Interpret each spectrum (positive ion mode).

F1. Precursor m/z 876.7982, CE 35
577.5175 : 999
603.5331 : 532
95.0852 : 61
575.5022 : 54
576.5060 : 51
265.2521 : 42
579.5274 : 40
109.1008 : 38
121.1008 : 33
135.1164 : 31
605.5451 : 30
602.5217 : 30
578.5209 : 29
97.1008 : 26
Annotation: [M+NH4]+ of TG 52:2, C55H102O6 (rule-based lipid annotation). Retention 14.7 min.
Annotated peaks: 603.5331 C39H71O4+ | 577.5175 C37H69O4+ | 575.5022 C37H67O4+ | 265.2521 C18H33O+ | 95.0852 C7H11+

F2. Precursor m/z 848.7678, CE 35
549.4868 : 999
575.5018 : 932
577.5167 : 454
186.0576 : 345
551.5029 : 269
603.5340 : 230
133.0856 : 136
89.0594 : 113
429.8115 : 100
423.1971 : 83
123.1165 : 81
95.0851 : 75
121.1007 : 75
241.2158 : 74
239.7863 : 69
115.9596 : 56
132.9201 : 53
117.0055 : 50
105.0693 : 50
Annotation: [M+NH4]+ of TG 50:2, C53H98O6 (rule-based lipid annotation). Retention 14.7 min.
Annotated peaks: 603.5340 C39H71O4+ | 577.5167 C37H69O4+ | 575.5018 C37H67O4+ | 551.5029 C35H67O4+ | 549.4868 C35H65O4+ | 241.2158 C15H29O2+ | 123.1165 C9H15+ | 121.1007 C9H13+ | 105.0693 C8H9+ | 95.0851 C7H11+

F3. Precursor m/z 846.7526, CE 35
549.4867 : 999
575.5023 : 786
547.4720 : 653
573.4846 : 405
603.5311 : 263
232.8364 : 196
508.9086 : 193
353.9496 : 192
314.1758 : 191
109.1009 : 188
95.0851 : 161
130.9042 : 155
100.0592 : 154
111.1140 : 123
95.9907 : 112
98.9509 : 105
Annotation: Lipid: TG 50:3 (C53H96O6, [M+NH4]+). Retention 14.7 min.
Annotated peaks: 603.5311 C39H71O4+ | 575.5023 C37H67O4+ | 573.4846 C37H65O4+ | 549.4867 C35H65O4+ | 547.4720 C35H63O4+ | 109.1009 C8H13+ | 95.0851 C7H11+

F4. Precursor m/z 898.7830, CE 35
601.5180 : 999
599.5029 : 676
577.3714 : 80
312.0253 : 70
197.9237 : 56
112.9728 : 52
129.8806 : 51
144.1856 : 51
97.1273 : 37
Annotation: Composition C55H105NNaO6+; not identified further. This ion alone may not settle the call. Retention 14.7 min.
Annotated peaks: 601.5180 C39H69O4+

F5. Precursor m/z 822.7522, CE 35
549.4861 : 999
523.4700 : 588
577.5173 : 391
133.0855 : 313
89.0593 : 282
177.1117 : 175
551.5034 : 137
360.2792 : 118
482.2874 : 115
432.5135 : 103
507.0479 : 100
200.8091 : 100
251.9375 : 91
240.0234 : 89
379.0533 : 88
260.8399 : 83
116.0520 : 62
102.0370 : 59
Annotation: triacylglycerol; TG 48:1; C51H96O6; [M+NH4]+. Retention 14.7 min.
Annotated peaks: 577.5173 C37H69O4+ | 551.5034 C35H67O4+ | 549.4861 C35H65O4+ | 523.4700 C33H63O4+ | 360.2792 C27H36+•

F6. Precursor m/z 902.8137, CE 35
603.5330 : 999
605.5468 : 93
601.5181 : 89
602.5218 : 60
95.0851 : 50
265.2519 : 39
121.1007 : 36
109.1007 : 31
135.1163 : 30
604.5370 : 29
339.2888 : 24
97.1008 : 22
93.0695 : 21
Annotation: Lipid: TG 54:3 (C57H104O6, [M+NH4]+). Retention 14.7 min.
Annotated peaks: 605.5468 C39H73O4+ | 603.5330 C39H71O4+ | 601.5181 C39H69O4+ | 95.0851 C7H11+

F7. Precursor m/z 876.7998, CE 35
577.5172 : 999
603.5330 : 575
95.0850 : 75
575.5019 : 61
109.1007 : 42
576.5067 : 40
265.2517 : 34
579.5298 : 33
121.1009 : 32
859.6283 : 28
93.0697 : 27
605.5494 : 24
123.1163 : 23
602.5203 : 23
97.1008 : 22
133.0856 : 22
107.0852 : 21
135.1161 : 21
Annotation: Level 3: TG 52:2 | C55H102O6 | [M+NH4]+. Retention 14.7 min.
Annotated peaks: 603.5330 C39H71O4+ | 577.5172 C37H69O4+ | 575.5019 C37H67O4+ | 109.1007 C8H13+ | 95.0850 C7H11+

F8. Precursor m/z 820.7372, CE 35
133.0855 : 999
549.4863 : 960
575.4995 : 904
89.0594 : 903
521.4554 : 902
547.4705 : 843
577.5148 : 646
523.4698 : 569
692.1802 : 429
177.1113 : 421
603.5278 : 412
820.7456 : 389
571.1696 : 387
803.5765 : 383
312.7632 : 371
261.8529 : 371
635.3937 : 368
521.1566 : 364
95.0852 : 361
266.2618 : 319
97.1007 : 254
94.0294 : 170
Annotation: Ion C51H98NO6+, likely [M+NH4]+ of C51H94O6; structure open. Class: Glycerolipids. Retention 14.7 min.
Annotated peaks: 820.7456 C51H98NO6+ (precursor) | 577.5148 C37H69O4+ | 575.4995 C37H67O4+ | 549.4863 C35H65O4+ | 547.4705 C35H63O4+ | 523.4698 C33H63O4+ | 521.4554 C33H61O4+ | 97.1007 C7H13+ | 95.0852 C7H11+

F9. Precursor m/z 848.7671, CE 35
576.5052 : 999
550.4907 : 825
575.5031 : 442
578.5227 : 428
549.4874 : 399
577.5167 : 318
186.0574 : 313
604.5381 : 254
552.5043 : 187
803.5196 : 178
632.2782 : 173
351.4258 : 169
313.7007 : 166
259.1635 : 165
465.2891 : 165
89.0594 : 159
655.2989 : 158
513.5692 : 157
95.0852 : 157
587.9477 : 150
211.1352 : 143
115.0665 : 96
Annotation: Lipid: TG 50:2 (C53H98O6, [M+NH4]+). Retention 14.7 min.
Annotated peaks: 604.5381 C39H72O4+• | 577.5167 C37H69O4+ | 575.5031 C37H67O4+ | 549.4874 C35H65O4+ | 211.1352 C15H17N+• | 95.0852 C7H11+

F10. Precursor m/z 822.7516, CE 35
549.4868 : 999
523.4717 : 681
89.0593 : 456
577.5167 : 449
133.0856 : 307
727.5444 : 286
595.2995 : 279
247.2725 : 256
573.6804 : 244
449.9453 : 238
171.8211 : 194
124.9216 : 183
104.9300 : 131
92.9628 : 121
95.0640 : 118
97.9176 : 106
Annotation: Ion C51H100NO6+, likely [M+NH4]+ of C51H96O6; structure open. Retention 14.8 min.
Annotated peaks: 577.5167 C37H69O4+ | 549.4868 C35H65O4+ | 523.4717 C33H63O4+

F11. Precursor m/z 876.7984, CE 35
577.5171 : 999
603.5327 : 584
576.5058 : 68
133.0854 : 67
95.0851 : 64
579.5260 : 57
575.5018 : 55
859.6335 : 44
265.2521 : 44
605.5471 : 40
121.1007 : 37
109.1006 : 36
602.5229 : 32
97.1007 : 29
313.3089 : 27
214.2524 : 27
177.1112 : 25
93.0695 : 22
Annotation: triacylglycerol; TG 52:2; C55H102O6; [M+NH4]+. Retention 14.8 min.
Annotated peaks: 605.5471 C39H73O4+ | 603.5327 C39H71O4+ | 577.5171 C37H69O4+ | 575.5018 C37H67O4+ | 265.2521 C18H33O+ | 95.0851 C7H11+

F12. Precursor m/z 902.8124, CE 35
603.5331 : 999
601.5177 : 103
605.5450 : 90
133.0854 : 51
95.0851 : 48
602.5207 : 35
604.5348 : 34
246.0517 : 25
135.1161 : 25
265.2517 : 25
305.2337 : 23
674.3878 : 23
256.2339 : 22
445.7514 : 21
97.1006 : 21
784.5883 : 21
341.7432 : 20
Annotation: Lipid: TG 54:3 (C57H104O6, [M+NH4]+). Retention 14.8 min.
Annotated peaks: 603.5331 C39H71O4+ | 601.5177 C39H69O4+ | 95.0851 C7H11+

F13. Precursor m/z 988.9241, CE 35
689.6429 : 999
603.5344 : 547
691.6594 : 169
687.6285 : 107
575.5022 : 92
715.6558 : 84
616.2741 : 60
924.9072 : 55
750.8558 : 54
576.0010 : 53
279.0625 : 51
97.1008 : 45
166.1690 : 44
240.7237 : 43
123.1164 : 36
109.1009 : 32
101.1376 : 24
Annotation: [M+NH4]+ of TG 60:2, C63H118O6 (rule-based lipid annotation). Retention 14.8 min.
Annotated peaks: 924.9072 C62H118NO3+ | 715.6558 C47H87O4+ | 691.6594 C45H87O4+ | 689.6429 C45H85O4+ | 687.6285 C45H83O4+ | 603.5344 C39H71O4+ | 575.5022 C37H67O4+ | 97.1008 C7H13+

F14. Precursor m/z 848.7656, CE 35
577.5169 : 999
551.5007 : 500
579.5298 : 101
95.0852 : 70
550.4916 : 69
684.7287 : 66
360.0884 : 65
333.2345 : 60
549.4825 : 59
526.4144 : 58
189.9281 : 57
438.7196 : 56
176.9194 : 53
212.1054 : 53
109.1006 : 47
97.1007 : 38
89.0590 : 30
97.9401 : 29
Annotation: Tentative composition C53H102NO6+. Retention 14.8 min.
Annotated peaks: 577.5169 C37H69O4+ | 551.5007 C35H67O4+ | 212.1054 C14H14NO+ | 109.1006 C8H13+ | 95.0852 C7H11+

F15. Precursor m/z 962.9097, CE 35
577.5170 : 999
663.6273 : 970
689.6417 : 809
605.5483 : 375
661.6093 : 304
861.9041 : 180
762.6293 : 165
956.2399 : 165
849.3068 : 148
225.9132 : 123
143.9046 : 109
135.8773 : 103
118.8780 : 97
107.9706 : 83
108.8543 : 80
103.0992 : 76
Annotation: triacylglycerol; TG 58:1; C61H116O6; [M+NH4]+. Sum composition; the individual chains are not resolved. Retention 14.8 min.
Annotated peaks: 689.6417 C45H85O4+ | 663.6273 C43H83O4+ | 661.6093 C43H81O4+ | 605.5483 C39H73O4+ | 577.5170 C37H69O4+

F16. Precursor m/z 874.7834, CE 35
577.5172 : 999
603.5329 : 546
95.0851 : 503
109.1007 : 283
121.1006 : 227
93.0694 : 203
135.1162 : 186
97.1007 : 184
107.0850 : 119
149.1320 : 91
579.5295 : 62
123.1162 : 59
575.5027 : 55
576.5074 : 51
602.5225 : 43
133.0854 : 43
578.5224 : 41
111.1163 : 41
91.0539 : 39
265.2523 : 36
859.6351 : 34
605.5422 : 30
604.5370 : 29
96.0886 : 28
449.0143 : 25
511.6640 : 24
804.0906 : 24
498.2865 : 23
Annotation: triacylglycerol; TG 52:3; C55H100O6; [M+NH4]+. Retention 14.8 min.
Annotated peaks: 603.5329 C39H71O4+ | 577.5172 C37H69O4+ | 575.5027 C37H67O4+ | 149.1320 C11H17+ | 135.1162 C10H15+ | 123.1162 C9H15+ | 121.1006 C9H13+ | 111.1163 C8H15+ | 109.1007 C8H13+ | 107.0850 C8H11+ | 97.1007 C7H13+ | 95.0851 C7H11+ | 93.0694 C7H9+

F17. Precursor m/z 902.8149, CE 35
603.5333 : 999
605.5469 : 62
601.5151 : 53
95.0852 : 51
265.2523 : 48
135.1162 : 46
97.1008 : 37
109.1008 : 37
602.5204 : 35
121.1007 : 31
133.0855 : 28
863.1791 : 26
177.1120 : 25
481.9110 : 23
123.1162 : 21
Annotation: Lipid: TG 54:3 (C57H104O6, [M+NH4]+). Retention 14.8 min.
Annotated peaks: 605.5469 C39H73O4+ | 603.5333 C39H71O4+ | 601.5151 C39H69O4+ | 265.2523 C18H33O+ | 135.1162 C10H15+ | 95.0852 C7H11+

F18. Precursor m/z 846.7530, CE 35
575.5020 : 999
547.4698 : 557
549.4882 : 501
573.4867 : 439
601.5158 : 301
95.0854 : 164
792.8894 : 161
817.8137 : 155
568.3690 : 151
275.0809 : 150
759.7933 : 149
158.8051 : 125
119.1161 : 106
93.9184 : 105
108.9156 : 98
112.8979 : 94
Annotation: Lipid: TG 50:3 (C53H96O6, [M+NH4]+). Retention 14.8 min.
Annotated peaks: 601.5158 C39H69O4+ | 575.5020 C37H67O4+ | 573.4867 C37H65O4+ | 549.4882 C35H65O4+ | 547.4698 C35H63O4+ | 95.0854 C7H11+

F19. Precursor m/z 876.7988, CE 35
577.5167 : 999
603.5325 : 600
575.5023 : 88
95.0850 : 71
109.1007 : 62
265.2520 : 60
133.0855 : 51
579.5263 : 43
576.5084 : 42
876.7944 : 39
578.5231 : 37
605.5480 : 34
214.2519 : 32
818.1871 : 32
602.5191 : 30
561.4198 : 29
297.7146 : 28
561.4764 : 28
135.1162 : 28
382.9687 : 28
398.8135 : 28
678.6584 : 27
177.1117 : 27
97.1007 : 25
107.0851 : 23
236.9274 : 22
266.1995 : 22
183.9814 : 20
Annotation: [M+NH4]+ of TG 52:2, C55H102O6 (rule-based lipid annotation). Retention 14.9 min.
Annotated peaks: 876.7944 C55H106NO6+ (precursor) | 603.5325 C39H71O4+ | 577.5167 C37H69O4+ | 575.5023 C37H67O4+ | 265.2520 C18H33O+ | 109.1007 C8H13+ | 95.0850 C7H11+

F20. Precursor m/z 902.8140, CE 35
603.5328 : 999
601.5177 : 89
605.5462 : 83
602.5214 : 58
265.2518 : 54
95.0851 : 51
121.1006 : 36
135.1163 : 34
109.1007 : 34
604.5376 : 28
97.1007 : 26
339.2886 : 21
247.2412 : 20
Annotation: [M+NH4]+ of TG 54:3, C57H104O6 (rule-based lipid annotation). Retention 14.9 min.
Annotated peaks: 605.5462 C39H73O4+ | 603.5328 C39H71O4+ | 601.5177 C39H69O4+ | 265.2518 C18H33O+ | 95.0851 C7H11+

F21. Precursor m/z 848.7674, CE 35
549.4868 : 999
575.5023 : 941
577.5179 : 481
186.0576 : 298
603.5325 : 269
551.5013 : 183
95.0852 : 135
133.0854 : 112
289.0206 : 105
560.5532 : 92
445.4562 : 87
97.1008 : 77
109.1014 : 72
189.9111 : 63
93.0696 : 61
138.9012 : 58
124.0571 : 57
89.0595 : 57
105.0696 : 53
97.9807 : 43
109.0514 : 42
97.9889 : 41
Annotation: [M+NH4]+ of TG 50:2, C53H98O6 (rule-based lipid annotation). Retention 14.9 min.
Annotated peaks: 603.5325 C39H71O4+ | 577.5179 C37H69O4+ | 575.5023 C37H67O4+ | 551.5013 C35H67O4+ | 549.4868 C35H65O4+ | 109.1014 C8H13+ | 105.0696 C8H9+ | 97.1008 C7H13+ | 95.0852 C7H11+ | 93.0696 C7H9+

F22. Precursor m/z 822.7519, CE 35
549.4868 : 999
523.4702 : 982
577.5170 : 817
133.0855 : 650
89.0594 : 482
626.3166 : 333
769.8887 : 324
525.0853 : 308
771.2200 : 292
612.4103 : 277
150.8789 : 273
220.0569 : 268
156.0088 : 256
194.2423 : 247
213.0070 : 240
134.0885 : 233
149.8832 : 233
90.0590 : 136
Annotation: Ion C51H100NO6+, likely [M+NH4]+ of C51H96O6; structure open. Class: Glycerolipids. Retention 14.9 min.
Annotated peaks: 577.5170 C37H69O4+ | 549.4868 C35H65O4+ | 523.4702 C33H63O4+

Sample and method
MS platform: Obitrap ID-X Tribrid
This injection: method: reversed-phase C18, positive ESI, lipidomics; run type: pooled QC; material: Bone
Dataset: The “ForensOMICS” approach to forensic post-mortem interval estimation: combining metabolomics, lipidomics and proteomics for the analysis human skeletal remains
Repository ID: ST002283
